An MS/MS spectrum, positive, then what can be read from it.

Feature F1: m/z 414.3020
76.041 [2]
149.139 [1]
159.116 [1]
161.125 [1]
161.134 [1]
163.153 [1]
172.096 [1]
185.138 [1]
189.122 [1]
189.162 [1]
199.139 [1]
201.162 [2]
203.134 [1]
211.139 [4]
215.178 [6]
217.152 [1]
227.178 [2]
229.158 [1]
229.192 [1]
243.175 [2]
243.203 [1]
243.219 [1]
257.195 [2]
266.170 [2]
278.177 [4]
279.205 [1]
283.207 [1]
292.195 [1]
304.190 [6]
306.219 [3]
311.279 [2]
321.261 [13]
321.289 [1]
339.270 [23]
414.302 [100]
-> glycodeoxycholic acid, CC(CCC(=O)NCC(=O)O)C1CCC2C3CCC4CC(O)CCC4(C)C3CC(O)C12C or a close isomer (C26H43NO5, [M+H-2H2O]+). Likely class: Steroids and steroid derivatives. RT 18.2 min.
Candidates, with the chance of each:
glycodeoxycholic acid, CC(CCC(=O)NCC(=O)O)C1CCC2C3CCC4CC(O)CCC4(C)C3CC(O)C12C as [M+H-2H2O]+, p=46%
Glycoursodeoxycholic acid, CC(CCC(=O)NCC(=O)O)C1CCC2C3C(O)CC4CC(O)CCC4(C)C3CCC12C as [M+H-2H2O]+, p=4%
CC(CCC(=O)NCC(=O)O)C1CCC2C3CC=C4CC(O)CCC4(C)C3CCC12C as [M+H-H2O]+, p=3%
CC(CCC(=O)NCC(=O)O)C1CCC2C3C(O)CC4CCCCC4(C)C3CC(O)C12C as [M+H-2H2O]+ (in silico), p=3%
none of these, p=44%
Peaks:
m/z 76.041 C2H6NO2+
m/z 159.116 C12H15+
m/z 161.134 C12H17+
m/z 172.096 C8H14NO3+
m/z 215.178 C16H23+
m/z 227.178 C17H23+
m/z 229.158 C16H21O+
m/z 243.175 C17H23O+
m/z 278.177 C16H24NO3+
m/z 304.190 C18H26NO3+
m/z 339.270 C24H35O+
m/z 414.302 C26H40NO3+ (precursor)

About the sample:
Organism: Aspergillus sydowii
MS platform: TripleTOF 5600
Study design: Aspergillus sydowii was grown at optimal (1 M) and saturated (5.13 M) NaCl to study the metabolome under hypersaline stress. Culture supernatants were compared with their matching salt media controls without the fungus.
Treatment: 1 M NaCl (optimal)
Method: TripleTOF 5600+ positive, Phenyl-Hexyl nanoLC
Time: 4 days
Material: culture supernatant
Strain: EXF-12860
Dataset: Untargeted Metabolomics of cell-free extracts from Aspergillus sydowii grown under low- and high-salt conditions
